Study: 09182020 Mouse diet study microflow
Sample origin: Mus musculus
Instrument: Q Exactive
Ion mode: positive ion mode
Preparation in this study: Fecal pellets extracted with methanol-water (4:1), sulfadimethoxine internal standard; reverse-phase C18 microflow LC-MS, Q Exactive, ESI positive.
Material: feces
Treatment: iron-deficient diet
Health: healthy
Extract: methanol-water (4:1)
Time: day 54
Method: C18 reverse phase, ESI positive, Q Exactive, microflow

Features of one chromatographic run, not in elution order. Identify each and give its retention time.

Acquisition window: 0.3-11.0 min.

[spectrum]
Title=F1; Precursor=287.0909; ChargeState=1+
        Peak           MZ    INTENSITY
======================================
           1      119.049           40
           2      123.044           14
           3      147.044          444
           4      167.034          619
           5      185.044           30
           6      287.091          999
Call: Composition C16H15O5+; not identified further. Class: Flavonoids. Confidence 1.00. Observed at 5.2 min.
Fragment ions: 287.091 C16H15O5+ (precursor) | 185.044 C8H9O5+ | 167.034 C8H7O4+ | 147.044 C9H7O2+ | 119.049 C8H7O+

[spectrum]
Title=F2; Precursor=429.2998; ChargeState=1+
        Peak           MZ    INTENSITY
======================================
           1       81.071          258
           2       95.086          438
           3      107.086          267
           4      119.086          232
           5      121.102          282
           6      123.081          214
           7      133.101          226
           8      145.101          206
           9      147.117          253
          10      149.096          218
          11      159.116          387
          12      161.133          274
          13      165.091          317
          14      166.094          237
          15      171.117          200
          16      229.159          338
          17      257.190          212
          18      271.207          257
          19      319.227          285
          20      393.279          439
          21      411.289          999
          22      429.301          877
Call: Composition C27H41O4+; not identified further. Confidence 1.00. Observed at 5.1 min.
Fragment ions: 429.301 C27H41O4+ (precursor) | 411.289 C27H39O3+ (loss of H2O) | 393.279 C27H37O2+ (loss of 2 H2O) | 319.227 C20H31O3+ | 257.190 C18H25O+ | 229.159 C16H21O+ | 171.117 C13H15+ | 165.091 C10H13O2+ | 161.133 C12H17+ | 159.116 C12H15+ | 149.096 C10H13O+ | 147.117 C11H15+ | 145.101 C11H13+ | 133.101 C10H13+ | 123.081 C8H11O+ | 121.102 C9H13+ | 119.086 C9H11+ | 107.086 C8H11+ | 95.086 C7H11+ | 81.071 C6H9+

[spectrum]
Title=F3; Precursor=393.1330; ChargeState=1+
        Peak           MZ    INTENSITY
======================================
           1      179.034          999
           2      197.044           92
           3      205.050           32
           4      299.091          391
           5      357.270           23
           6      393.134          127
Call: Composition C23H21O6+; not identified further. Class: Diarylheptanoids. Confidence 1.00. Observed at 5.1 min.
Fragment ions: 393.134 C23H21O6+ (precursor) | 299.091 C17H15O5+ (loss of C6H6O) | 197.044 C9H9O5+ | 179.034 C9H7O4+

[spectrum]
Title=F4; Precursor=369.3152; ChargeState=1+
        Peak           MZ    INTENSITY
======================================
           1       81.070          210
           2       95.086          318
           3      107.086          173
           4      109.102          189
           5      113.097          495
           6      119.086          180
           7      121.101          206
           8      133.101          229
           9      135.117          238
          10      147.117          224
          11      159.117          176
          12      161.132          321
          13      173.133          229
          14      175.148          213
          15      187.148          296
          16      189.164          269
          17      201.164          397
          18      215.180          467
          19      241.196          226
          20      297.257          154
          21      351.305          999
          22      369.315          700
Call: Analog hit: Lithocholic acid | CC(CCC(=O)O)C1CCC2C3CCC4CC(O)CCC4(C)C3CCC12C | [M+H-2H2O]+ | delta +28.0313 | +C2H4. Ion formula C26H41O+. The scaffold is a hypothesis. Observed at 7.3 min.
Fragment ions: 369.315 C26H41O+ (precursor) | 351.305 C26H39+ (loss of H2O) | 241.196 C18H25+ | 215.180 C16H23+ | 201.164 C15H21+ | 189.164 C14H21+ | 187.148 C14H19+ | 175.148 C13H19+ | 173.133 C13H17+ | 161.132 C12H17+ | 159.117 C12H15+ | 147.117 C11H15+ | 135.117 C10H15+ | 133.101 C10H13+ | 121.101 C9H13+ | 119.086 C9H11+ | 113.097 C7H13O+ | 109.102 C8H13+ | 107.086 C8H11+ | 95.086 C7H11+ | 81.070 C6H9+

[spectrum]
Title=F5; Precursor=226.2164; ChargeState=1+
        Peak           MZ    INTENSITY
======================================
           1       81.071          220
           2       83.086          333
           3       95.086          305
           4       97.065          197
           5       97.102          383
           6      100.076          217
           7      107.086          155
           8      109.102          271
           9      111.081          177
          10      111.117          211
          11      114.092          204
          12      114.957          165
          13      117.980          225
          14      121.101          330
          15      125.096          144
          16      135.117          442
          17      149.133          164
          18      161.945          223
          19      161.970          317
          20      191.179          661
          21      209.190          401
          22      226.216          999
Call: Composition C14H28NO+; not identified further. Class: Fatty Acyls. Confidence 1.00. Observed at 6.1 min.
Fragment ions: 226.216 C14H28NO+ (precursor) | 209.190 C14H25O+ (loss of NH3) | 191.179 C14H23+ (loss of H2O + NH3) | 149.133 C11H17+ (loss of C3H11NO) | 125.096 C8H13O+ | 121.101 C9H13+ | 114.092 C6H12NO+ | 111.117 C8H15+ | 111.081 C7H11O+ | 109.102 C8H13+ | 107.086 C8H11+ | 100.076 C5H10NO+ | 97.102 C7H13+ | 97.065 C6H9O+ | 95.086 C7H11+ | 83.086 C6H11+ | 81.071 C6H9+

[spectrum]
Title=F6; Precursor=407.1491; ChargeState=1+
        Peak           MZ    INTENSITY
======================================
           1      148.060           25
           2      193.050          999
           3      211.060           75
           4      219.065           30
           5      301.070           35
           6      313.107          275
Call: Likely formula C24H22O6 ([M+H]+, ion C24H23O6+). Confidence 0.95. Observed at 5.6 min.
Fragment ions: 313.107 C18H17O5+ (loss of C6H6O) | 211.060 C10H11O5+ | 193.050 C10H9O4+

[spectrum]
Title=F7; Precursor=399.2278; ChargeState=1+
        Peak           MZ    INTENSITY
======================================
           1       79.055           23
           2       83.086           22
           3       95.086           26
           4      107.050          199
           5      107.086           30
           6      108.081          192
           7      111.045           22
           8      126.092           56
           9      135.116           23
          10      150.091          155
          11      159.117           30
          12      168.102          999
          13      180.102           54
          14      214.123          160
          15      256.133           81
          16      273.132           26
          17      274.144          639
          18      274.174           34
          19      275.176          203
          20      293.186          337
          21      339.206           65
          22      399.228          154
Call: Likely formula C23H30N2O4 ([M+H]+, ion C23H31N2O4+). Confidence 0.82. Observed at 4.9 min.
Fragment ions: 399.228 C23H31N2O4+ (precursor) | 293.186 C16H25N2O3+ | 275.176 C16H23N2O2+ | 274.144 C16H20NO3+ | 256.133 C16H18NO2+ | 214.123 C14H16NO+ | 180.102 C10H14NO2+ | 168.102 C9H14NO2+ | 150.091 C9H12NO+ | 126.092 C7H12NO+ | 108.081 C7H10N+ | 107.050 C7H7O+

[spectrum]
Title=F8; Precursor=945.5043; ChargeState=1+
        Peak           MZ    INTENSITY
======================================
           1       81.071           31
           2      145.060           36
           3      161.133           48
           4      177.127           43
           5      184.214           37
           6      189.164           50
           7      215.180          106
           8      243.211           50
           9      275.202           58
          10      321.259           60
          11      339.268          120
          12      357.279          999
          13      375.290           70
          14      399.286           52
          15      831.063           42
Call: Level 3: C24H40O7S | [2M+H]+ | CC(CCC(=O)O)C1CCC2C3CCC4CC(OS(=O)(=O)O)CCC4(C)C3CC(O)C12C or isomer. Observed at 6.0 min.
Fragment ions: 375.290 C24H39O3+ | 357.279 C24H37O2+ | 339.268 C24H35O+ | 243.211 C18H27+ | 215.180 C16H23+ | 189.164 C14H21+ | 161.133 C12H17+

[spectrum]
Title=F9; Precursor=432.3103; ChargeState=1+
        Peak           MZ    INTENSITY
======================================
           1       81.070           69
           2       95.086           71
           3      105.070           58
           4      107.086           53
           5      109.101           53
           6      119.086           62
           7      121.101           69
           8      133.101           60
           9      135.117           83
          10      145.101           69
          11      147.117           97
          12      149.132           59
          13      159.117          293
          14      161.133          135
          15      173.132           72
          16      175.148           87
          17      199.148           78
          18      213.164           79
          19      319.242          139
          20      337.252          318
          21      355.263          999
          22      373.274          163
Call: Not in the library, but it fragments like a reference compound (CC(CCC(=O)O)C1CCC2C3C(O)CC4CC(NCC(=O)O)CCC4(C)C3CC(O)C12C) offset by -34.0055 = -H2O2. That gives C26H41NO4 ([M+H]+). Most simply H2O2 fewer, position undetermined. The link is tentative. Observed at 4.8 min.
Fragment ions: 373.274 C24H37O3+ (loss of C2H5NO) | 355.263 C24H35O2+ (loss of C2H7NO2) | 337.252 C24H33O+ (loss of C2H9NO3) | 319.242 C24H31+ | 213.164 C16H21+ | 199.148 C15H19+ | 173.132 C13H17+ | 161.133 C12H17+ | 159.117 C12H15+ | 149.132 C11H17+ | 147.117 C11H15+ | 145.101 C11H13+ | 135.117 C10H15+ | 133.101 C10H13+ | 121.101 C9H13+ | 119.086 C9H11+ | 109.101 C8H13+ | 107.086 C8H11+ | 105.070 C8H9+ | 95.086 C7H11+ | 81.070 C6H9+

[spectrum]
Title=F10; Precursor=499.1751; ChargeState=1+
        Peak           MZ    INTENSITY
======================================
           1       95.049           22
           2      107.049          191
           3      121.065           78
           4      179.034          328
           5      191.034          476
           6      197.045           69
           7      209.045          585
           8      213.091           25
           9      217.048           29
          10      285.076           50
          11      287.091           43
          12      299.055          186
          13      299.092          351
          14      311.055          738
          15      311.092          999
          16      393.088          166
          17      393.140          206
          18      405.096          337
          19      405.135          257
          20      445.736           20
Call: Likely formula C30H26O7 ([M+H]+, ion C30H27O7+). Class: Diarylheptanoids. Confidence 0.92. Observed at 5.9 min.
Candidates for C30H26O7 [M+H]+, with the chance of each: COc1c(Cc2ccccc2O)c(O)c(Cc2ccccc2O)c2c1C(=O)CC(c1ccc(O)cc1)O2 (in silico) 0.07 | COc1c(Cc2ccccc2O)c(O)c2c(c1Cc1ccccc1O)OC(c1ccc(O)cc1)CC2=O (in silico) 0.06 | none of these 0.87
Fragment ions: 405.135 C24H21O6+ (loss of C6H6O) | 405.096 C23H17O7+ (loss of C7H10) | 311.092 C18H15O5+ | 311.055 C17H11O6+ | 299.092 C17H15O5+ | 299.055 C16H11O6+ | 287.091 C16H15O5+ | 285.076 C16H13O5+ | 209.045 C10H9O5+ | 197.045 C9H9O5+ | 191.034 C10H7O4+ | 179.034 C9H7O4+ | 121.065 C8H9O+ | 107.049 C7H7O+

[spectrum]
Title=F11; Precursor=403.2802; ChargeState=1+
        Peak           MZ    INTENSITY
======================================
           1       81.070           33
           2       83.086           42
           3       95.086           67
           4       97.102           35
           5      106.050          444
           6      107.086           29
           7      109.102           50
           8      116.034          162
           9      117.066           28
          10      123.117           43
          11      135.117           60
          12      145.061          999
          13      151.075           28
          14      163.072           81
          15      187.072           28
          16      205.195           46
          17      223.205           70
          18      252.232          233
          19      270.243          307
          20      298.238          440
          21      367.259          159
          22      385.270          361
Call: Likely formula C20H38N2O6 ([M+H]+, ion C20H39N2O6+). Class: Carboxylic acids and derivatives. Confidence 0.99. Observed at 5.6 min.
Candidates for C20H38N2O6 [M+H]+, with the chance of each: CC(C)CCCCCCCCCC(O)CC(=O)NCC(=O)NC(CO)C(=O)O (in silico) 0.12 | CCCCCCCCCCCCC(O)CC(=O)NCC(=O)NC(CO)C(=O)O (in silico) 0.06 | none of these 0.82
Fragment ions: 385.270 C20H37N2O5+ (loss of H2O) | 367.259 C20H35N2O4+ (loss of 2 H2O) | 298.238 C17H32NO3+ | 270.243 C16H32NO2+ | 252.232 C16H30NO+ | 223.205 C15H27O+ | 205.195 C15H25+ | 163.072 C5H11N2O4+ | 145.061 C5H9N2O3+ | 135.117 C10H15+ | 123.117 C9H15+ | 116.034 C4H6NO3+ | 109.102 C8H13+ | 106.050 C3H8NO3+ | 95.086 C7H11+ | 83.086 C6H11+

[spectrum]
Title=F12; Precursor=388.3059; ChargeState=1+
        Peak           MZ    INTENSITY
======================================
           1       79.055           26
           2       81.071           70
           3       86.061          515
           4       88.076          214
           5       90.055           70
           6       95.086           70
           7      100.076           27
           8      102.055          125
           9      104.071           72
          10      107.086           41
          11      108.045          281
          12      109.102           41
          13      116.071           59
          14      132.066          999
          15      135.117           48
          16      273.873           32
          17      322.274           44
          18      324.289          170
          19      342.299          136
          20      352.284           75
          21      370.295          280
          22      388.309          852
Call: Likely formula C21H41NO5 ([M+H]+, ion C21H42NO5+). Confidence 0.84. Observed at 5.4 min.
Fragment ions: 388.309 C21H42NO5+ (precursor) | 370.295 C21H40NO4+ (loss of H2O) | 352.284 C21H38NO3+ (loss of 2 H2O) | 324.289 C20H38NO2+ (loss of CH2O2 + H2O) | 322.274 C20H36NO2+ (loss of CH6O3) | 135.117 C10H15+ | 132.066 C5H10NO3+ | 116.071 C5H10NO2+ | 109.102 C8H13+ | 108.045 C6H6NO+ | 107.086 C8H11+ | 104.071 C4H10NO2+ | 102.055 C4H8NO2+ | 95.086 C7H11+ | 90.055 C3H8NO2+ | 88.076 C4H10NO+ | 86.061 C4H8NO+ | 81.071 C6H9+

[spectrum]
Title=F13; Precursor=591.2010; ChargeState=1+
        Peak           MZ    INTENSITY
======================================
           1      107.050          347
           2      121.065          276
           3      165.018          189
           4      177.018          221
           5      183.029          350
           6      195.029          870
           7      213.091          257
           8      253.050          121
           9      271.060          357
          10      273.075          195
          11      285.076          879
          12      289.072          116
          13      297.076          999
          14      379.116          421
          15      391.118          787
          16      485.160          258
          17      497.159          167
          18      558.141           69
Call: Likely formula C36H30O8 ([M+H]+, ion C36H31O8+). Class: Diarylheptanoids. Confidence 0.97. Observed at 6.0 min.
Fragment ions: 497.159 C30H25O7+ (loss of C6H6O) | 485.160 C29H25O7+ | 391.118 C23H19O6+ | 297.076 C17H13O5+ | 289.072 C15H13O6+ | 285.076 C16H13O5+ | 273.075 C15H13O5+ | 271.060 C15H11O5+ | 253.050 C15H9O4+ | 213.091 C14H13O2+ | 195.029 C9H7O5+ | 183.029 C8H7O5+ | 177.018 C9H5O4+ | 165.018 C8H5O4+ | 121.065 C8H9O+ | 107.050 C7H7O+

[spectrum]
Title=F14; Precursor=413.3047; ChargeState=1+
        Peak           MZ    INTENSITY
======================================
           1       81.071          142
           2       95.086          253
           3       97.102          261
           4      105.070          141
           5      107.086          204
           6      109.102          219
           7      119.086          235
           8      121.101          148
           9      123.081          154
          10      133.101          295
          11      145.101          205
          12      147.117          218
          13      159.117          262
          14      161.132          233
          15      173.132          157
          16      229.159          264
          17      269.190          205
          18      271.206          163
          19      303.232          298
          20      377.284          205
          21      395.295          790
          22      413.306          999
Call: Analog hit: 3-Dehydrocholic acid | CC(CCC(=O)O)C1CCC2C3C(O)CC4CC(=O)CCC4(C)C3CC(O)C12C | [M+H-2H2O]+ | delta +42.0470 | +C3H6. Ion formula C27H41O3+. The formula is firmer than the structure. Observed at 5.9 min.
Fragment ions: 413.306 C27H41O3+ (precursor) | 395.295 C27H39O2+ (loss of H2O) | 377.284 C27H37O+ (loss of 2 H2O) | 303.232 C20H31O2+ | 271.206 C19H27O+ | 229.159 C16H21O+ | 173.132 C13H17+ | 161.132 C12H17+ | 159.117 C12H15+ | 147.117 C11H15+ | 145.101 C11H13+ | 133.101 C10H13+ | 123.081 C8H11O+ | 121.101 C9H13+ | 119.086 C9H11+ | 109.102 C8H13+ | 107.086 C8H11+ | 105.070 C8H9+ | 95.086 C7H11+
